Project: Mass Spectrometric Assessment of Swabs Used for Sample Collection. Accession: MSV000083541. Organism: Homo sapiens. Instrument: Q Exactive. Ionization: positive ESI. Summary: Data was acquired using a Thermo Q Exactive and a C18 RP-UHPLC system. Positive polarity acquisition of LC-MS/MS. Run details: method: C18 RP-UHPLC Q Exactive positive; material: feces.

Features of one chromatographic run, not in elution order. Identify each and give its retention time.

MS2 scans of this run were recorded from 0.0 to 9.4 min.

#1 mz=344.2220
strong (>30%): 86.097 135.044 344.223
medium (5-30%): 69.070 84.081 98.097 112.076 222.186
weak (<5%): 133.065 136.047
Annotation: [M+H]+, C21H29NO3, O=C(CCCCCCC=Cc1ccc2c(c1)OCO2)N1CCCCC1, Piperolein B [level 2]. Elutes at 6.6 min.
Peaks:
69.070: C5H9+
84.081: C5H10N+ tetrahydropyridinium (piperidine type)
86.097: C5H12N+
98.097: C6H12N+
112.076: C6H10NO+
135.044: C8H7O2+
222.186: C14H24NO+
344.223: C21H30NO3+ (precursor)

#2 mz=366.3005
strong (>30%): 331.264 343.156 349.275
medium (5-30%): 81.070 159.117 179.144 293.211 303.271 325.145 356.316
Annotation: Composition C22H40NO3+; not identified further. Estimated probability 0.96. Elutes at 6.4 min.
Chance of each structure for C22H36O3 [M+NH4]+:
Anacardic acid, CCCCCCCCCCCCCCCc1cccc(O)c1C(=O)O (0.30)
other (0.70)
Peaks:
81.070: C6H9+
159.117: C12H15+
179.144: C12H19O+
293.211: C18H29O3+
331.264: C22H35O2+
349.275: C22H37O3+

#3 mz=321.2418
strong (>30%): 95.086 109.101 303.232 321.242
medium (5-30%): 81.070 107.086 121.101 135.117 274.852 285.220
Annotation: Composition C20H33O3+; not identified further. Estimated probability 1.00. Elutes at 6.3 min.
Peaks:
81.070: C6H9+
95.086: C7H11+
107.086: C8H11+
109.101: C8H13+
121.101: C9H13+
135.117: C10H15+
285.220: C20H29O+
303.232: C20H31O2+
321.242: C20H33O3+ (precursor)

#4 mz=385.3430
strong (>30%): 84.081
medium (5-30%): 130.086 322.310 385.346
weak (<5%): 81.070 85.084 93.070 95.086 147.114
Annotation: C22H45N2O3+; most likely C22H44N2O3 as [M+H]+. No structure assigned. Estimated probability 0.98. Elutes at 6.1 min.
Chance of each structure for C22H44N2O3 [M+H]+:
2-amino-6-(hexadecanoylamino)hexanoic acid, CCCCCCCCCCCCCCCC(=O)NCCCCC(N)C(=O)O (0.18)
Lys-C16:0, CCCCCCCCCCCCCCCC(=O)NC(CCCCN)C(=O)O (0.12)
other (0.70)
Peaks:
84.081: C5H10N+
130.086: C6H12NO2+
322.310: C21H40NO+
385.346: C22H45N2O3+ (precursor)

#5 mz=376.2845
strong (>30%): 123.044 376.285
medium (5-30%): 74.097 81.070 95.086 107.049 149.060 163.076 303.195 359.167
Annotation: C23H38NO3+; most likely C23H37NO3 as [M+H]+. No structure assigned. Likely class: Phenols. Estimated probability 0.91. Elutes at 6.4 min.
Chance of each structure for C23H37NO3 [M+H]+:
CC(C)CNC(=O)C=CCCCCCCCCCCc1ccc(O)c(O)c1 (in silico) (0.14)
other (0.86)
Peaks:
74.097: C4H12N+
81.070: C6H9+
95.086: C7H11+
107.049: C7H7O+
123.044: C7H7O2+
149.060: C9H9O2+
163.076: C10H11O2+
303.195: C19H27O3+
376.285: C23H38NO3+ (precursor)

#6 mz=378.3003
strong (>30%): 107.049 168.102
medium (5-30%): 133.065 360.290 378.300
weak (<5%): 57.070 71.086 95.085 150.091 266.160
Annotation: Composition C23H40NO3+; not identified further. Likely class: Benzene and substituted derivatives. Estimated probability 1.00. Elutes at 6.6 min.
Peaks:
107.049: C7H7O+
133.065: C9H9O+
150.091: C9H12NO+
168.102: C9H14NO2+
360.290: C23H38NO2+
378.300: C23H40NO3+ (precursor)

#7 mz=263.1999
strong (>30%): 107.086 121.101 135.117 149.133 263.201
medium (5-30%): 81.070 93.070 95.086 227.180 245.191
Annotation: Composition C17H27O2+; not identified further. Estimated probability 1.00. Elutes at 6.7 min.
Peaks:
81.070: C6H9+
93.070: C7H9+
95.086: C7H11+
107.086: C8H11+
121.101: C9H13+
135.117: C10H15+
149.133: C11H17+
227.180: C17H23+
245.191: C17H25O+
263.201: C17H27O2+ (precursor)

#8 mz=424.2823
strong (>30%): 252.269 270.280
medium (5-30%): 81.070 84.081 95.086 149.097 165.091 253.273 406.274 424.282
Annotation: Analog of LPE O-16:1; mass difference -14.0157, -CH2. Formula C20H42NO6P, [M+H]+. The scaffold is a hypothesis. Elutes at 6.0 min.
Peaks:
81.070: C6H9+
84.081: C5H10N+
95.086: C7H11+
252.269: C17H34N+
270.280: C17H36NO+
406.274: C20H41NO5P+
424.282: C20H43NO6P+ (precursor)

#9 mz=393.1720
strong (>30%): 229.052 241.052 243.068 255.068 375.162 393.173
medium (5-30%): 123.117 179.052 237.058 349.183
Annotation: Composition C22H22FN4O2+; not identified further. Estimated probability 1.00. Elutes at 6.4 min.
Peaks:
123.117: C9H15+
237.058: C13H6FN4+
241.052: C12H6FN4O+
255.068: C13H8FN4O+
349.183: C21H22FN4+
375.162: C22H20FN4O+
393.173: C22H22FN4O2+ (precursor)

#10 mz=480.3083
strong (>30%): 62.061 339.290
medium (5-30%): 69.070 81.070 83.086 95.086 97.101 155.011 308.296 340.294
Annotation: lysophosphatidylethanolamine; LPE 18:1; C23H46NO7P; [M+H]+. Elutes at 6.4 min.
Peaks:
62.061: C2H8NO+
69.070: C5H9+
81.070: C6H9+
83.086: C6H11+
95.086: C7H11+
97.101: C7H13+
155.011: C3H8O5P+
308.296: C20H38NO+
339.290: C21H39O3+

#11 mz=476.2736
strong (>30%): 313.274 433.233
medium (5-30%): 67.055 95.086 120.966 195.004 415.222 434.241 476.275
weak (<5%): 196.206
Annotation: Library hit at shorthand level: LPE 16:0 | C21H44NO7P | [M+Na]+. Branching and the place of the chain on the backbone are not determined. Elutes at 6.2 min.
Peaks:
95.086: C7H11+
195.004: C3H9NaO6P+
313.274: C19H37O3+
415.222: C19H37NaO6P+
433.233: C19H39NaO7P+
476.275: C21H44NNaO7P+ (precursor)

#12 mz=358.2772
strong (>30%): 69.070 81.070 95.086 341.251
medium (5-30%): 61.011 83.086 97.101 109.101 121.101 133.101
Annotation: Level 4: C20H39NO2S | [M+H]+. Elutes at 6.3 min.
Peaks:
61.011: C2H5S+
69.070: C5H9+
81.070: C6H9+
83.086: C6H11+
95.086: C7H11+
97.101: C7H13+
109.101: C8H13+
121.101: C9H13+
133.101: C10H13+
341.251: C20H37O2S+

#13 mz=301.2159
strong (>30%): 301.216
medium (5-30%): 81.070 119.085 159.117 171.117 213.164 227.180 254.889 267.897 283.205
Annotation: Composition C20H29O2+; not identified further. Estimated probability 1.00. Elutes at 6.2 min.
Peaks:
81.070: C6H9+
119.085: C9H11+
159.117: C12H15+
171.117: C13H15+
213.164: C16H21+
227.180: C17H23+
283.205: C20H27O+
301.216: C20H29O2+ (precursor)

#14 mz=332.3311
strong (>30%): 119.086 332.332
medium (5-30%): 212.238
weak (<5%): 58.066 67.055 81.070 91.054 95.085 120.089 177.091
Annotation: Composition C23H42N+; not identified further. Likely class: Benzene and substituted derivatives. Estimated probability 1.00. Elutes at 6.6 min.
Peaks:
58.066: C3H8N+
119.086: C9H11+
212.238: C14H30N+
332.332: C23H42N+ (precursor)

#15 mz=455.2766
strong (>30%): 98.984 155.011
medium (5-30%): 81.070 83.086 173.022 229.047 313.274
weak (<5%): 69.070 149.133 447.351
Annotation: C21H44O8P+; most likely C21H43O8P as [M+H]+. No structure assigned. Likely class: Glycerophospholipids. Estimated probability 0.96. Elutes at 6.3 min.
Peaks:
69.070: C5H9+
81.070: C6H9+
83.086: C6H11+
98.984: H4O4P+
149.133: C11H17+
155.011: C3H8O5P+
173.022: C3H10O6P+
229.047: C6H14O7P+
313.274: C19H37O3+

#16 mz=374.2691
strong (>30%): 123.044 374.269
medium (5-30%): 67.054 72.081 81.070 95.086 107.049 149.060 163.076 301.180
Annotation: C23H36NO3+; most likely C23H35NO3 as [M+H]+. No structure assigned. Likely class: Phenols. Estimated probability 0.96. Elutes at 6.2 min.
Chance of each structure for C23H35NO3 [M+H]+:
CC(C)CNC(=O)C=CC=CCCCCCCCCc1ccc(O)c(O)c1 (in silico) (0.20)
other (0.80)
Peaks:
67.054: C5H7+
72.081: C4H10N+
81.070: C6H9+
95.086: C7H11+
107.049: C7H7O+
123.044: C7H7O2+
149.060: C9H9O2+
163.076: C10H11O2+
301.180: C19H25O3+
374.269: C23H36NO3+ (precursor)

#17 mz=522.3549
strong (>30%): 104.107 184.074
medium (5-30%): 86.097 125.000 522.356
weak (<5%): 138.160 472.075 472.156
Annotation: lysophosphatidylcholine; LPC 18:1; C26H52NO7P; [M+H]+. Elutes at 6.4 min.
Peaks:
86.097: C5H12N+
104.107: C5H14NO+
125.000: C2H6O4P+
184.074: C5H15NO4P+
522.356: C26H53NO7P+ (precursor)

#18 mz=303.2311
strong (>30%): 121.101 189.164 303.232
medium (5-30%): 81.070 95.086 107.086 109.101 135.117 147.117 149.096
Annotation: Composition C20H31O2+; not identified further. Estimated probability 0.99. Elutes at 6.7 min.
Peaks:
81.070: C6H9+
95.086: C7H11+
107.086: C8H11+
109.101: C8H13+
121.101: C9H13+
135.117: C10H15+
147.117: C11H15+
149.096: C10H13O+
189.164: C14H21+
303.232: C20H31O2+ (precursor)

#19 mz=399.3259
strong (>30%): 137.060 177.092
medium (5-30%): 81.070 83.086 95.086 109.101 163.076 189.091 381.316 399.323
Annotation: Composition C27H43O2+; not identified further. Likely class: Prenol lipids. Estimated probability 0.99. Elutes at 6.4 min.
Peaks:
81.070: C6H9+
83.086: C6H11+
95.086: C7H11+
109.101: C8H13+
137.060: C8H9O2+
163.076: C10H11O2+
177.092: C11H13O2+
189.091: C12H13O2+
381.316: C27H41O+
399.323: C27H43O2+ (precursor)

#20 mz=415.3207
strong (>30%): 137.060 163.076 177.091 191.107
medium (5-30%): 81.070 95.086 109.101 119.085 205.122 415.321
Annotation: Composition C27H43O3+; not identified further. Estimated probability 1.00. Elutes at 6.1 min.
Peaks:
81.070: C6H9+
95.086: C7H11+
109.101: C8H13+
119.085: C9H11+
137.060: C8H9O2+
163.076: C10H11O2+
177.091: C11H13O2+
191.107: C12H15O2+
205.122: C13H17O2+
415.321: C27H43O3+ (precursor)

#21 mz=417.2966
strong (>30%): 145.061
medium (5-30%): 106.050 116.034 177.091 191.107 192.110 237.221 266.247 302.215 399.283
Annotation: C21H41N2O6+; most likely C21H40N2O6 as [M+H]+. No structure assigned. Likely class: Carboxylic acids and derivatives. Estimated probability 0.91. Elutes at 6.1 min.
Chance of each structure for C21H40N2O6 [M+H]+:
CCCCCCCCCCCCCC(O)CC(=O)NCC(=O)NC(CO)C(=O)O (in silico) (0.14)
CC(C)CCCCCCCCCCC(O)CC(=O)NCC(=O)NC(CO)C(=O)O (in silico) (0.06)
other (0.80)
Peaks:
106.050: C3H8NO3+
116.034: C4H6NO3+
145.061: C5H9N2O3+
177.091: C11H13O2+
191.107: C12H15O2+
237.221: C16H29O+
266.247: C17H32NO+
399.283: C21H39N2O5+

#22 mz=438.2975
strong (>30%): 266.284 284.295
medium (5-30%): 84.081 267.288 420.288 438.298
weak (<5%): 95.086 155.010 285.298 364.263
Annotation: LPE O-16:1, C21H44NO6P, [M+H]+ (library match). (ether lysophosphatidylethanolamine). Elutes at 6.4 min.
Peaks:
84.081: C5H10N+
95.086: C7H11+
155.010: C3H8O5P+
266.284: C18H36N+
284.295: C18H38NO+
364.263: C18H39NO4P+
420.288: C21H43NO5P+
438.298: C21H45NO6P+ (precursor)

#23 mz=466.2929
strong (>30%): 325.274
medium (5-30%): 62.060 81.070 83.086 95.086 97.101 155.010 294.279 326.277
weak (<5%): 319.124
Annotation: lysophosphatidylethanolamine; LPE 17:1; C22H44NO7P; [M+H]+. Elutes at 6.0 min.
Peaks:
62.060: C2H8NO+
81.070: C6H9+
83.086: C6H11+
95.086: C7H11+
97.101: C7H13+
155.010: C3H8O5P+
294.279: C19H36NO+
325.274: C20H37O3+

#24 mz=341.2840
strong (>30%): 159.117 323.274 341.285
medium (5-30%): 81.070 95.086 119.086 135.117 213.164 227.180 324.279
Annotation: Composition C24H37O+; not identified further. Likely class: Steroids and steroid derivatives. Estimated probability 1.00. Elutes at 6.6 min.
Peaks:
81.070: C6H9+
95.086: C7H11+
119.086: C9H11+
135.117: C10H15+
159.117: C12H15+
213.164: C16H21+
227.180: C17H23+
323.274: C24H35+
341.285: C24H37O+ (precursor)

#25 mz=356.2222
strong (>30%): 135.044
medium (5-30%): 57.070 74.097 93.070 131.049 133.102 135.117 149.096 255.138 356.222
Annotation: Composition C22H30NO3+; not identified further. Likely class: Benzodioxoles. Estimated probability 1.00. Elutes at 6.7 min.
Peaks:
57.070: C4H9+
74.097: C4H12N+
93.070: C7H9+
131.049: C9H7O+
133.102: C10H13+
135.044: C8H7O2+
135.117: C10H15+
149.096: C10H13O+
255.138: C17H19O2+
356.222: C22H30NO3+ (precursor)
